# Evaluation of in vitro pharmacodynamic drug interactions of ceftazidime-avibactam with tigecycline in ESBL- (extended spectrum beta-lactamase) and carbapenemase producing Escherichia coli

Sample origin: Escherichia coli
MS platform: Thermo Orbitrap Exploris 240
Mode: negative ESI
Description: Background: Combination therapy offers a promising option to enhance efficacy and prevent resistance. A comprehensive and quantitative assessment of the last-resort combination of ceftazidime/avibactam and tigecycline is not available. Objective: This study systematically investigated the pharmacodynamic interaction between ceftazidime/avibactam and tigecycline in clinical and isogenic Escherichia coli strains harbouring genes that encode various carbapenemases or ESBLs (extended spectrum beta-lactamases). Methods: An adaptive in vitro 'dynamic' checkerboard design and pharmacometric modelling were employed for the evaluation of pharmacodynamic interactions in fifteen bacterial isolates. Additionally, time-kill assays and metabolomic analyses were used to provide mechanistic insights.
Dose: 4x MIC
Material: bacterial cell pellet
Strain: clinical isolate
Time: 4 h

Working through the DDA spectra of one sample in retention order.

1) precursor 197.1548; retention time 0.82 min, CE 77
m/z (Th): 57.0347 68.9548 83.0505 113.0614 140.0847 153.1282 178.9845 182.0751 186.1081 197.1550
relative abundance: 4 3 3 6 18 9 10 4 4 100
label: [C3H5O-] - [C5H7O-] [C6H9O2- (C6H12 lost)] - [C10H17O- (C2H4O lost)] - - - [C12H21O2- precursor]
Call: Ion C12H21O2-, likely [M-H]- of C12H22O2; structure open. Estimated probability 0.98.

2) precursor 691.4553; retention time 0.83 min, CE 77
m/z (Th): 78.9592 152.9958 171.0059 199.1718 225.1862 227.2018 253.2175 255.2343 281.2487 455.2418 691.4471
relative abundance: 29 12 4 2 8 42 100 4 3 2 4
label: [O3P-] [C3H6O5P-] - - [C14H25O2-] [C14H27O2-] [C16H29O2-] - - - -
Call: Level 3: PG 14:0_16:1 | C36H69O10P | [M-H]-.

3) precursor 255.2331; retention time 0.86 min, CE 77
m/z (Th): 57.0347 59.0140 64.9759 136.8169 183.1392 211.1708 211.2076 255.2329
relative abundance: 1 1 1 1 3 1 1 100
label: [C3H5O-] [C2H3O2-] - - [C11H19O2- (C5H12 lost)] [C13H23O2- (C3H8 lost)] [C14H27O- (C2H4O lost)] [C16H31O2- precursor]
Call: Ion formula C16H31O2-; adduct and structure open. May be an in-source fragment. Estimated probability 0.95.

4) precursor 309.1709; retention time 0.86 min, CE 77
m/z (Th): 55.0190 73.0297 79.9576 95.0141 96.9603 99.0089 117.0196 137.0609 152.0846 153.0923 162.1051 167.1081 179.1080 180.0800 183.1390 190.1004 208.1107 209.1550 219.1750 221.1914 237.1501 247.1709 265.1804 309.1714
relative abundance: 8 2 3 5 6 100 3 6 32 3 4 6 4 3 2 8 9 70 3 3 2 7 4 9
label: [C3H3O-] - - [C5H3O2-] - [C4H3O3-] - [C8H9O2-] [C9H12O2-•] - - [C10H15O2-] - - - - - [C13H21O2-] - - - [C16H23O2- (CH2O3 lost)] - [C17H25O5- precursor]
Call: Ion formula C17H25O5-; adduct and structure open. Estimated probability 1.00.

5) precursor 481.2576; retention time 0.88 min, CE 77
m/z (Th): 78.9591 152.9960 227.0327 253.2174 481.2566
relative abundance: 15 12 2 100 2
label: [O3P-] [C3H6O5P-] - [C16H29O2-] [C22H42O9P- precursor]
Call: Lipid: LPG 16:1 (C22H43O9P, [M-H]-).

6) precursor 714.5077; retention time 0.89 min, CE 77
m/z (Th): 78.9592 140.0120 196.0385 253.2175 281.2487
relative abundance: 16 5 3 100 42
label: [O3P-] [C2H7NO4P-] - [C16H29O2-] [C18H33O2-]
Call: [M-H]- of PE 16:1_18:1, C39H74NO8P (rule-based lipid annotation). Double-bond positions are not determined.

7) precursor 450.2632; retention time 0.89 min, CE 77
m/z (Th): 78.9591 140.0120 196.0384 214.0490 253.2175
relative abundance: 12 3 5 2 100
label: [O3P-] - [C5H11NO5P-] - [C16H29O2-]
Call: [M-H]- of LPE 16:1, C21H42NO7P (rule-based lipid annotation).

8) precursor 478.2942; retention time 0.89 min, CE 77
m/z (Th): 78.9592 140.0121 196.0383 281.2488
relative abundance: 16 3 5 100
label: [O3P-] - [C5H11NO5P-] [C18H33O2-]
Call: Level 3: LPE 18:1 | C23H46NO7P | [M-H]-.

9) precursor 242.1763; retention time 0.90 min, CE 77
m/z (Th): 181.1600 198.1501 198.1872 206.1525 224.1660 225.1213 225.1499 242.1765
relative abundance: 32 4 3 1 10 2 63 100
label: [C12H21O- (CH3NO2 lost)] [C11H20NO2- (C2H4O lost)] [C12H24NO- (CO2 lost)] - [C13H22NO2- (H2O lost)] - [C13H21O3- (NH3 lost)] [C13H24NO3- precursor]
Call: Ion C13H24NO3-, likely [M-H]- of C13H25NO3; structure open. Likely class: Fatty Acyls. Estimated probability 1.00.
Ranked candidates for C13H25NO3 [M-H]-: 13-amino-13-oxotridecanoic acid, NC(=O)CCCCCCCCCCCC(=O)O (in silico): 0.17; not listed: 0.83

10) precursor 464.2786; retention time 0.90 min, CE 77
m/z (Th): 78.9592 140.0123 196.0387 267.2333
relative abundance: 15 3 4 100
label: [O3P-] - - [C17H31O2-]
Call: Lipid: LPE 17:1 (C22H44NO7P, [M-H]-).

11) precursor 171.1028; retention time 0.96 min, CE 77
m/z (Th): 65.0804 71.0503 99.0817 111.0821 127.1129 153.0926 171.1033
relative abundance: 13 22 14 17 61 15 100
label: - [C4H7O-] [C6H11O- (C3H4O2 lost)] [C7H11O- (C2H4O2 lost)] [C8H15O- (CO2 lost)] [C9H13O2- (H2O lost)] [C9H15O3- precursor]
Call: Ion formula C9H15O3-; adduct and structure open. Estimated probability 1.00.

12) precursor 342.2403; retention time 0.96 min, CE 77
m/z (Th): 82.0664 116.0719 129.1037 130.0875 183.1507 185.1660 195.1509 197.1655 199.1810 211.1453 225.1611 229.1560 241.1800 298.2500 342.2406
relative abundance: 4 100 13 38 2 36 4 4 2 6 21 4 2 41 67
label: - [C5H10NO2-] [C6H13N2O-] [C6H12NO2-] - [C10H21N2O-] - [C11H21N2O-] - [C11H19N2O2-] [C12H21N2O2-] - - [C16H32N3O2- (CO2 lost)] [C17H32N3O4- precursor]
Call: Ion C17H32N3O4-, likely [M-H]- of C17H33N3O4; structure open. Estimated probability 0.99.

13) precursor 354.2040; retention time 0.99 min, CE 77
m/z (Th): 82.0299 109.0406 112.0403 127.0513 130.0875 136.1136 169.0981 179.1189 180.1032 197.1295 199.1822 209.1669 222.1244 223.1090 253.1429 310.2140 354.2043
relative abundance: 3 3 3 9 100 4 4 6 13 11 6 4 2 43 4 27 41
label: - - - [C5H7N2O2-] [C6H12NO2-] - [C8H13N2O2-] [C10H15N2O-] [C10H14NO2-] [C10H17N2O2-] [C11H23N2O-] [C12H21N2O-] - [C11H15N2O3-] - [C16H28N3O3- (CO2 lost)] [C17H28N3O5- precursor]
Call: Ion formula C17H28N3O5-; adduct and structure open. Estimated probability 1.00.

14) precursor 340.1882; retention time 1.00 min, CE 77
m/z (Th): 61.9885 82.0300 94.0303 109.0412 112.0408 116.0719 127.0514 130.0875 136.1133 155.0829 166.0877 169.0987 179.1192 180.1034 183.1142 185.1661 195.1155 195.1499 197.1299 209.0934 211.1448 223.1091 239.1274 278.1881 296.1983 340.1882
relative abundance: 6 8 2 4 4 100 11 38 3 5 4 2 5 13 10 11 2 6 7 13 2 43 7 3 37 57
label: - [C4H4NO-] - - [C5H6NO2-] [C5H10NO2-] [C5H7N2O2-] [C6H12NO2-] - [C7H11N2O2-] [C9H12NO2-] - [C10H15N2O-] [C10H14NO2-] [C9H15N2O2-] [C10H21N2O-] - [C11H19N2O-] [C10H17N2O2-] [C10H13N2O3-] - [C11H15N2O3-] - - [C15H26N3O3- (CO2 lost)] [C16H26N3O5- precursor]
Call: Ion formula C16H26N3O5-; adduct and structure open. Estimated probability 0.99.

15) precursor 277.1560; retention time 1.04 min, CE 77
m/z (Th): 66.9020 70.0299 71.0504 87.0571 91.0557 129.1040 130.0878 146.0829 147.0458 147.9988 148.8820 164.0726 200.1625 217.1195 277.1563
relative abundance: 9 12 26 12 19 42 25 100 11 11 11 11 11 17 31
label: - [C3H4NO-] [C4H7O-] [C3H7N2O-] [C7H7-] [C6H13N2O-] [C6H12NO2-] [C6H12NO3-] [C9H7O2-] - - [C9H10NO2-] - - [C15H21N2O3- precursor]
Call: Ion C15H21N2O3-, likely [M-H]- of C15H22N2O3; structure open. Likely class: Carboxylic acids and derivatives. Estimated probability 0.75.

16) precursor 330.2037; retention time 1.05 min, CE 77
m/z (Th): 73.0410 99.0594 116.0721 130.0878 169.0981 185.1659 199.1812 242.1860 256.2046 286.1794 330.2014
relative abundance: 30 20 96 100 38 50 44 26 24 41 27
label: [C2H5N2O-] - [C5H10NO2-] [C6H12NO2-] [C8H13N2O2-] [C10H21N2O-] [C11H23N2O-] - - - [C15H28N3O5- precursor]
Call: Ion C15H28N3O5-, likely [M-H]- of C15H29N3O5; structure open. Estimated probability 0.94.
Ranked candidates for C15H29N3O5 [M-H]-: Thr-Leu-Val, CC(C)CC(NC(=O)C(N)C(C)O)C(=O)NC(C(=O)O)C(C)C: 0.07; Thr-Ile-Val, CCC(C)C(NC(=O)C(N)C(C)O)C(=O)NC(C(=O)O)C(C)C: 0.07; not listed: 0.86

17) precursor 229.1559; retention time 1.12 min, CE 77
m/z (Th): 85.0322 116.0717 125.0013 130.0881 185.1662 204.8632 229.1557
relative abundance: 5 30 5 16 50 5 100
label: - [C5H10NO2-] - [C6H12NO2- (C5H9NO lost)] [C10H21N2O- (CO2 lost)] - [C11H21N2O3- precursor]
Call: Ion C11H21N2O3-, likely [M-H]- of C11H22N2O3; structure open. Likely class: Carboxylic acids and derivatives. Estimated probability 0.99.
Ranked candidates for C11H22N2O3 [M-H]-: Valylleucine, CC(C)CC(NC(=O)C(N)C(C)C)C(=O)O: 0.24; ValylIsoleucine, CCC(C)C(NC(=O)C(N)C(C)C)C(=O)O: 0.15; Leucylvaline, CC(C)CC(N)C(=O)NC(C(=O)O)C(C)C: 0.03; not listed: 0.58

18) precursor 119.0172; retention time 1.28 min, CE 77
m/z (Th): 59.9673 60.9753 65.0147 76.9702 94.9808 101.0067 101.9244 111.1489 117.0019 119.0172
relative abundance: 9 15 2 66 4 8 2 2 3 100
label: - [CHOS- (C3H6O lost)] - [CHO2S- (C3H6 lost)] - [C4H5OS- (H2O lost)] - - - [C4H7O2S- precursor]
Call: Tentative composition C4H7O2S-. Likely class: Sulfonyls. Estimated probability 0.51.
